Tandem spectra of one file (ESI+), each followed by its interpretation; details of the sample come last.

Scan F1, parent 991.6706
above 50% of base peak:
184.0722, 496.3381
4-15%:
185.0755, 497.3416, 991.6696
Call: The ion is C48H101N2O14P2+. Class: Glycerophospholipids. (p = 0.98). Eluted at 6.4 min.
Peak formulas, by exact mass: m/z 184.0722 C5H15NO4P+; m/z 991.6696 C48H101N2O14P2+ precursor

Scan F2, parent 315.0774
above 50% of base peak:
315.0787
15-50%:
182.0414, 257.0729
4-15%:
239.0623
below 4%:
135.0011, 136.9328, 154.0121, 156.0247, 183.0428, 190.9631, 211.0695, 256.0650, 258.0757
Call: Level 3: C10H16N2O8 | [M+Na]+ | EDTA or isomer | O=C(O)CN(CCN(CC(=O)O)CC(=O)O)CC(=O)O. Class: Organic acids and derivatives > Carboxylic acids and derivatives. Eluted at 0.3 min.
Peak formulas, by exact mass: m/z 154.0121 C6H4NO4+; m/z 182.0414 C6H9NNaO4+; m/z 239.0623 C8H12N2NaO5+ (C2H4O3 lost); m/z 257.0729 C8H14N2NaO6+ (C2H2O2 lost); m/z 315.0787 C10H16N2NaO8+ precursor

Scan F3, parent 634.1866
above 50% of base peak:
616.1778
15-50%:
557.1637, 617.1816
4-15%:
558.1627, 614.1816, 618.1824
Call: Level 4: C26H30F3N3O12 | [M+H]+. Eluted at 5.7 min.
Peak formulas, by exact mass: m/z 614.1816 C26H30F2N3O12+ (HF lost); m/z 616.1778 C26H29F3N3O11+ (H2O lost)

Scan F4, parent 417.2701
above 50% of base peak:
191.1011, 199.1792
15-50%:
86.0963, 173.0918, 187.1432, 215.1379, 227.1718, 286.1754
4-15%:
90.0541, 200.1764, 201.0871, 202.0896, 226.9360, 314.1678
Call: C19H37N4O6+; most likely C19H36N4O6 as [M+H]+. No structure assigned. Class: Polypeptides. (p = 0.94). Eluted at 2.6 min.
Peak formulas, by exact mass: m/z 86.0963 C5H12N+; m/z 90.0541 C3H8NO2+; m/z 173.0918 C7H13N2O3+; m/z 187.1432 C9H19N2O2+; m/z 191.1011 C7H15N2O4+; m/z 199.1792 C11H23N2O+; m/z 201.0871 C8H13N2O4+; m/z 215.1379 C10H19N2O3+; m/z 286.1754 C13H24N3O4+; m/z 314.1678 C14H24N3O5+

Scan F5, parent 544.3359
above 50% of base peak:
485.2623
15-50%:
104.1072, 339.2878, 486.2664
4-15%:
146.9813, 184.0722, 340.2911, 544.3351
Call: The ion is C26H52NNaO7P+. Class: Glycerophospholipids. (p = 1.00). Eluted at 6.7 min.
Peak formulas, by exact mass: m/z 104.1072 C5H14NO+; m/z 146.9813 C2H5NaO4P+; m/z 485.2623 C23H43NaO7P+ (C3H9N lost); m/z 544.3351 C26H52NNaO7P+ precursor

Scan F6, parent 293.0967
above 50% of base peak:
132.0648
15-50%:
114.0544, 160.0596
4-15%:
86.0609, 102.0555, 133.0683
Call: EDTA, C10H16N2O8, [M+H]+, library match (level 2). SMILES O=C(O)CN(CCN(CC(=O)O)CC(=O)O)CC(=O)O. Compound class: Organic acids and derivatives > Carboxylic acids and derivatives. Eluted at 0.3 min.
Peak formulas, by exact mass: m/z 86.0609 C4H8NO+; m/z 102.0555 C4H8NO2+; m/z 114.0544 C5H8NO2+; m/z 132.0648 C5H10NO3+; m/z 160.0596 C6H10NO4+ (*CCN(CC(=O)O)CC(=O)O)

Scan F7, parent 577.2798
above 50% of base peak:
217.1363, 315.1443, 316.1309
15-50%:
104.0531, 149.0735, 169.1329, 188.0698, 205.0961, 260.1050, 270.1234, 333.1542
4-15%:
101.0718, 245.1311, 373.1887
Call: C27H41N6O6S+; most likely C27H40N6O6S as [M+H]+. No structure assigned. Class: Polypeptides. (p = 0.99). Eluted at 3.4 min.
Peak formulas, by exact mass: m/z 101.0718 C4H9N2O+; m/z 104.0531 C4H10NS+; m/z 149.0735 C5H13N2OS+; m/z 169.1329 C9H17N2O+; m/z 188.0698 C11H10NO2+; m/z 205.0961 C11H13N2O2+; m/z 217.1363 C10H21N2OS+
Possible structures for C27H40N6O6S [M+H]+ (probability): 0.09 CCC(C)C(N)C(=O)NC(CCSC)C(=O)NC(CCC(N)=O)C(=O)NC(Cc1c[nH]c2ccccc12)C(=O)O (in silico); 0.04 CSCCC(NC(=O)C(N)CC(C)C)C(=O)NC(CCC(N)=O)C(=O)NC(Cc1c[nH]c2ccccc12)C(=O)O (in silico); 0.87 other

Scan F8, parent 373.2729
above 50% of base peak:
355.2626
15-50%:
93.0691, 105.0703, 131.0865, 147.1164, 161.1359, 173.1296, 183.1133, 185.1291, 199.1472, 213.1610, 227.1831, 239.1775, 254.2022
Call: The ion is C24H37O3+. Class: Steroids and steroid derivatives. (p = 1.00). Eluted at 5.2 min.
Peak formulas, by exact mass: m/z 93.0691 C7H9+; m/z 105.0703 C8H9+; m/z 147.1164 C11H15+; m/z 199.1472 C15H19+; m/z 239.1775 C18H23+; m/z 254.2022 C19H26+•; m/z 355.2626 C24H35O2+ (H2O lost)

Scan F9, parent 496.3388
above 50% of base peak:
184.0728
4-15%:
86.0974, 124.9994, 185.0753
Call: The ion is C24H51NO7P+. Class: Glycerophospholipids. (p = 0.99). Eluted at 6.4 min.
Peak formulas, by exact mass: m/z 124.9994 C2H6O4P+; m/z 184.0728 C5H15NO4P+

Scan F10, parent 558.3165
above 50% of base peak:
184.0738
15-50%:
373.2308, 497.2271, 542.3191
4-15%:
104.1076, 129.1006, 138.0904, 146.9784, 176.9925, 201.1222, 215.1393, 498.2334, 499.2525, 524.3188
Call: The ion is C26H50NNaO8P+. Class: Glycerophospholipids. This ion alone may not settle the call. (p = 0.98). Eluted at 5.4 min.
Peak formulas, by exact mass: m/z 104.1076 C5H14NO+; m/z 138.0904 C8H12NO+; m/z 176.9925 C3H7NaO5P+; m/z 215.1393 C13H20NaO+

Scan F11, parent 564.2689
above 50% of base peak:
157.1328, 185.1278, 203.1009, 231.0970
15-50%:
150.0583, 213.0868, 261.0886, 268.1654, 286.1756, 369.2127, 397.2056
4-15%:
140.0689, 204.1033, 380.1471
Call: C23H42N5O9S+; most likely C23H41N5O9S as [M+H]+. No structure assigned. Class: Carboxylic acids and derivatives. (p = 0.99). Eluted at 2.7 min.
Peak formulas, by exact mass: m/z 140.0689 C5H8N4O+•; m/z 150.0583 C5H12NO2S+; m/z 157.1328 C8H17N2O+; m/z 185.1278 C9H17N2O2+; m/z 213.0868 C9H13N2O4+; m/z 231.0970 C9H15N2O5+; m/z 268.1654 C13H22N3O3+; m/z 286.1756 C13H24N3O4+; m/z 380.1471 C14H26N3O7S+

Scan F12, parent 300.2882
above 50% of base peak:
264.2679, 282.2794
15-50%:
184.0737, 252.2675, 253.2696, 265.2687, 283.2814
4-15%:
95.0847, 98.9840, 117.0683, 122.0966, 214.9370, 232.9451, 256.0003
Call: The ion is C18H38NO2+. (p = 1.00). Eluted at 6.0 min.
Peak formulas, by exact mass: m/z 95.0847 C7H11+; m/z 122.0966 C8H12N+; m/z 252.2675 C17H34N+ (CH4O2 lost); m/z 264.2679 C18H34N+ (2 H2O lost); m/z 282.2794 C18H36NO+ (H2O lost)

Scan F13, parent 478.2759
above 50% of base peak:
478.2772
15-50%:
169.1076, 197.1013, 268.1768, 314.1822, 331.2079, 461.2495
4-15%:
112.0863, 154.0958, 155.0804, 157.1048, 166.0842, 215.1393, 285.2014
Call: C22H36N7O5+; most likely C22H35N7O5 as [M+H]+. No structure assigned. Class: Polypeptides. (p = 0.94). Eluted at 2.5 min.
Peak formulas, by exact mass: m/z 112.0863 C5H10N3+; m/z 155.0804 C7H11N2O2+; m/z 169.1076 C7H13N4O+; m/z 215.1393 C10H19N2O3+; m/z 268.1768 C12H22N5O2+; m/z 285.2014 C12H25N6O2+; m/z 314.1822 C13H24N5O4+; m/z 331.2079 C13H27N6O4+; m/z 461.2495 C22H33N6O5+ (NH3 lost); m/z 478.2772 C22H36N7O5+ precursor
Possible structures for C22H35N7O5 [M+H]+ (probability): 0.17 CC(C)C(NC(=O)CNC(=O)C(N)CCCNC(=N)N)C(=O)NC(Cc1ccccc1)C(=O)O (in silico); 0.83 other

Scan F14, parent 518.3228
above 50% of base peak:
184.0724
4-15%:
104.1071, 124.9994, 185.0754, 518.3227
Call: lysophosphatidylcholine; LPC 18:3; C26H48NO7P; [M+H]+. Eluted at 6.1 min.
Peak formulas, by exact mass: m/z 104.1071 C5H14NO+; m/z 124.9994 C2H6O4P+; m/z 184.0724 C5H15NO4P+; m/z 518.3227 C26H49NO7P+ precursor

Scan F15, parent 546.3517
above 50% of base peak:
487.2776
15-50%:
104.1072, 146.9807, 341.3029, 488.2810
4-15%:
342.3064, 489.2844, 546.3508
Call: [M+Na]+ of LPC 18:0, C26H54NO7P; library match, given at the level the spectrum supports. Belongs to lysophosphatidylcholine. Eluted at 7.2 min.
Peak formulas, by exact mass: m/z 104.1072 C5H14NO+; m/z 146.9807 C2H5NaO4P+; m/z 341.3029 C21H41O3+; m/z 487.2776 C23H45NaO7P+ (C3H9N lost); m/z 546.3508 C26H54NNaO7P+ precursor

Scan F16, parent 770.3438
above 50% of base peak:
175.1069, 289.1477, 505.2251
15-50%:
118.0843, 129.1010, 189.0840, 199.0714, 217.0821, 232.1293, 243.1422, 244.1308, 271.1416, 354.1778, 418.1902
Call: No confident match or formula. Eluted at 3.2 min.

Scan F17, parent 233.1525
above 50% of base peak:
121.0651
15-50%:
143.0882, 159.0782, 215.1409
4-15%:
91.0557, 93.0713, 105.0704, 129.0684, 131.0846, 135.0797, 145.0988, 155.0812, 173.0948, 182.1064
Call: The ion is C15H21O2+. (p = 1.00). Eluted at 5.2 min.
Peak formulas, by exact mass: m/z 105.0704 C8H9+; m/z 121.0651 C8H9O+; m/z 129.0684 C10H9+; m/z 131.0846 C10H11+; m/z 135.0797 C9H11O+ (C6H10O lost); m/z 173.0948 C12H13O+ (C3H8O lost); m/z 215.1409 C15H19O+ (H2O lost)

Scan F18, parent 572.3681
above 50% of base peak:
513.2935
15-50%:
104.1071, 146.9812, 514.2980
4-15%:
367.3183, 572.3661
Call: C28H56NNaO7P+; most likely C28H56NO7P as [M+Na]+. No structure assigned. Class: Glycerophospholipids. (p = 0.99). Eluted at 7.3 min.
Peak formulas, by exact mass: m/z 104.1071 C5H14NO+; m/z 146.9812 C2H5NaO4P+; m/z 513.2935 C25H47NaO7P+ (C3H9N lost); m/z 572.3661 C28H56NNaO7P+ precursor

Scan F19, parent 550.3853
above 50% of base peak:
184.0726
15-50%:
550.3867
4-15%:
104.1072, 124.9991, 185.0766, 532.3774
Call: lysophosphatidylcholine; LPC 20:1; C28H56NO7P; [M+H]+. Eluted at 7.3 min.
Peak formulas, by exact mass: m/z 104.1072 C5H14NO+; m/z 124.9991 C2H6O4P+; m/z 184.0726 C5H15NO4P+; m/z 532.3774 C28H55NO6P+ (H2O lost); m/z 550.3867 C28H57NO7P+ precursor

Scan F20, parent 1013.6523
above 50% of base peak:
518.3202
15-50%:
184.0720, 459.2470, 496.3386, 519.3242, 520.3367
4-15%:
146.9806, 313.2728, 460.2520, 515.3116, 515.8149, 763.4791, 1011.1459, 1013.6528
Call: The ion is C48H100N2NaO14P2+. Class: Glycerophospholipids. (p = 0.99). Eluted at 6.4 min.

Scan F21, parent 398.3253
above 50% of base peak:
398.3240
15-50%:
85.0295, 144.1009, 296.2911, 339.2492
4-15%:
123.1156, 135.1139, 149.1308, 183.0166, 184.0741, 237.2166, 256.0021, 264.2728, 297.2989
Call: Fragments are those of a acylcarnitine. Mass fits CAR 16:1, C23H43NO4, as [M+H]+. The chain is known only by its carbons and double bonds. Eluted at 6.3 min.
Peak formulas, by exact mass: m/z 123.1156 C9H15+; m/z 144.1009 C7H14NO2+; m/z 398.3240 C23H44NO4+ precursor

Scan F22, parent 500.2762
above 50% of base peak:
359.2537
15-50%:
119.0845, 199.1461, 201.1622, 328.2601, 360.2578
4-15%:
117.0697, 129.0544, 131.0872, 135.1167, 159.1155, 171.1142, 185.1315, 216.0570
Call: Lipid: LPE 20:5 (C25H42NO7P, [M+H]+). Eluted at 6.0 min.
Peak formulas, by exact mass: m/z 117.0697 C9H9+; m/z 119.0845 C9H11+; m/z 129.0544 C6H9O3+; m/z 135.1167 C10H15+; m/z 159.1155 C12H15+; m/z 185.1315 C14H17+; m/z 199.1461 C15H19+; m/z 201.1622 C15H21+

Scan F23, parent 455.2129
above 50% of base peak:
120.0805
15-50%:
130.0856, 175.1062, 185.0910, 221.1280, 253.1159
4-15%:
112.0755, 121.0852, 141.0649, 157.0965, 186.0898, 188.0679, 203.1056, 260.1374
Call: C20H31N4O8+; most likely C20H30N4O8 as [M+H]+. No structure assigned. Class: Polypeptides. (p = 0.98). Eluted at 0.9 min.
Peak formulas, by exact mass: m/z 112.0755 C6H10NO+; m/z 120.0805 C8H10N+; m/z 130.0856 C6H12NO2+; m/z 141.0649 C6H9N2O2+; m/z 157.0965 C7H13N2O2+; m/z 175.1062 C7H15N2O3+; m/z 185.0910 C8H13N2O3+; m/z 203.1056 C13H15O2+; m/z 221.1280 C12H17N2O2+; m/z 253.1159 C12H17N2O4+; m/z 260.1374 C14H18N3O2+
Possible structures for C20H30N4O8 [M+H]+ (probability): 0.15 CC(O)C(N)C(=O)NC(C(=O)NC(Cc1ccccc1)C(=O)NC(CO)C(=O)O)C(C)O (in silico); 0.03 CC(O)C(N)C(=O)NC(Cc1ccccc1)C(=O)NC(C(=O)NC(CO)C(=O)O)C(C)O; 0.82 other

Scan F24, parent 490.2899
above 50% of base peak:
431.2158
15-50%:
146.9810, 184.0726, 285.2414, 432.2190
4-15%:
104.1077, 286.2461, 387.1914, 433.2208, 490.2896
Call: C22H46NO7P, [M+Na]+: LPC 14:0 or an isomer (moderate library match). (lysophosphatidylcholine). Eluted at 5.9 min.
Peak formulas, by exact mass: m/z 104.1077 C5H14NO+; m/z 146.9810 C2H5NaO4P+; m/z 285.2414 C17H33O3+; m/z 387.1914 C17H33NaO6P+; m/z 431.2158 C19H37NaO7P+ (C3H9N lost); m/z 490.2896 C22H46NNaO7P+ precursor

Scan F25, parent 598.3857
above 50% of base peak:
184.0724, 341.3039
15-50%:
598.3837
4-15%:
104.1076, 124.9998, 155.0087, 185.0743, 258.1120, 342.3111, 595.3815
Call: LPC 24:5, C32H56NO7P, [M+H]+; lysophosphatidylcholine by its class-specific fragments. Eluted at 7.0 min.
Peak formulas, by exact mass: m/z 104.1076 C5H14NO+; m/z 124.9998 C2H6O4P+; m/z 184.0724 C5H15NO4P+; m/z 258.1120 C15H16NO3+; m/z 341.3039 C21H41O3+

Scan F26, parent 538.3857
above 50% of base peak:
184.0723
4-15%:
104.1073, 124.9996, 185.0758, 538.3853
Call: Fragments are those of a lysophosphatidylcholine. Mass fits LPC 19:0, C27H56NO7P, as [M+H]+. Eluted at 7.6 min.
Peak formulas, by exact mass: m/z 104.1073 C5H14NO+; m/z 124.9996 C2H6O4P+; m/z 184.0723 C5H15NO4P+; m/z 538.3853 C27H57NO7P+ precursor

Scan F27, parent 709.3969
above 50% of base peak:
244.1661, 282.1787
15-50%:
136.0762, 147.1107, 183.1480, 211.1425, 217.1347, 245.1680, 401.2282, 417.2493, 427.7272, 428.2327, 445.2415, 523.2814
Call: Ion C40H50FN8O3+; neutral C40H49FN8O3, RDBE 20; structure open. Eluted at 4.4 min.
Peak formulas, by exact mass: m/z 217.1347 C10H18FN2O2+

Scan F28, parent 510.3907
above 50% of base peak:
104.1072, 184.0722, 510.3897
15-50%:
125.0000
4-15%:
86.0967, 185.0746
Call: C26H56NO6P, seen as [M+H]+: LPC O-18:0. The spectrum gives chain length, not branching or attachment site. Belongs to ether lysophosphatidylcholine. Eluted at 7.4 min.
Peak formulas, by exact mass: m/z 86.0967 C5H12N+; m/z 104.1072 C5H14NO+; m/z 125.0000 C2H6O4P+; m/z 184.0722 C5H15NO4P+; m/z 510.3897 C26H57NO6P+ precursor

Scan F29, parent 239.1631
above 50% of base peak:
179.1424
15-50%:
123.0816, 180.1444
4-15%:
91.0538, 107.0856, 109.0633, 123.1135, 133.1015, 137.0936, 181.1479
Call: C14H23O3+; most likely C14H22O3 as [M+H]+. No structure assigned. (p = 0.95). Eluted at 6.4 min.
Peak formulas, by exact mass: m/z 91.0538 C7H7+; m/z 107.0856 C8H11+; m/z 109.0633 C7H9O+; m/z 133.1015 C10H13+; m/z 179.1424 C12H19O+ (C2H4O2 lost)
Possible structures for C14H22O3 [M+H]+ (probability): 0.25 3,4-Dimethyl-5-pentyl-2-furanpropanoic acid, CCCCCc1oc(CCC(=O)O)c(C)c1C; 0.75 other

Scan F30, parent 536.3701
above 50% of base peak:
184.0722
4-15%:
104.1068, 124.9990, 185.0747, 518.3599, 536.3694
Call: Level 3: LPC 19:1 | C27H54NO7P | [M+H]+. Double-bond position and branching are not determined. Eluted at 7.0 min.
Peak formulas, by exact mass: m/z 104.1068 C5H14NO+; m/z 124.9990 C2H6O4P+; m/z 184.0722 C5H15NO4P+; m/z 518.3599 C27H53NO6P+ (H2O lost); m/z 536.3694 C27H55NO7P+ precursor

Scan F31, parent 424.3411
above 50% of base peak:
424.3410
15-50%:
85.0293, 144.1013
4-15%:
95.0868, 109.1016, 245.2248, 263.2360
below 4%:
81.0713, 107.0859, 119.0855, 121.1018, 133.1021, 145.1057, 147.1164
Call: Lipid: CAR 18:2 (C25H45NO4, [M+H]+). Double-bond position and branching are not determined. Eluted at 6.5 min.
Peak formulas, by exact mass: m/z 85.0293 C4H5O2+; m/z 107.0859 C8H11+; m/z 109.1016 C8H13+; m/z 119.0855 C9H11+; m/z 121.1018 C9H13+; m/z 144.1013 C7H14NO2+; m/z 147.1164 C11H15+; m/z 245.2248 C18H29+; m/z 263.2360 C18H31O+; m/z 424.3410 C25H46NO4+ precursor

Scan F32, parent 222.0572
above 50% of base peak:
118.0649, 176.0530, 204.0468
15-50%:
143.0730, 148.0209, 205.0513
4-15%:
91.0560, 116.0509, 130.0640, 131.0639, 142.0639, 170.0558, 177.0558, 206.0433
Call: C11H12NO2S+; most likely C11H11NO2S as [M+H]+. No structure assigned. (p = 0.96). Eluted at 3.6 min.
Peak formulas, by exact mass: m/z 118.0649 C8H8N+; m/z 130.0640 C9H8N+ (C2H4O2S lost); m/z 142.0639 C10H8N+ (CH4O2S lost); m/z 143.0730 C10H9N+•; m/z 148.0209 C8H6NS+ (C3H6O2 lost); m/z 176.0530 C10H10NS+ (CH2O2 lost); m/z 204.0468 C11H10NOS+ (H2O lost)
Possible structures for C11H11NO2S [M+H]+ (probability): 0.10 3-(2-sulfanylidene-1,3-dihydroindol-3-yl)propanoic acid, O=C(O)CCC1C(=S)Nc2ccccc21; 0.90 other

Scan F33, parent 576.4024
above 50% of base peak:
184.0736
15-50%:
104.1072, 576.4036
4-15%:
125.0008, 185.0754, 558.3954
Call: [M+H]+ of LPC 22:2, C30H58NO7P (rule-based lipid annotation). The chain is known only by its carbons and double bonds. Eluted at 7.5 min.
Peak formulas, by exact mass: m/z 104.1072 C5H14NO+; m/z 184.0736 C5H15NO4P+; m/z 576.4036 C30H59NO7P+ precursor

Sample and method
Organism: Mus musculus
Acquired on: impact
Material: caecum tissue
Extract: methanol-water (1:1)
Method: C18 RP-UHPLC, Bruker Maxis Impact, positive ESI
Health: colorectal cancer
Study: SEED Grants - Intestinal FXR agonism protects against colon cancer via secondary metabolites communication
Keywords: SEED Grants, Mouse, GNPS, Metabolomics
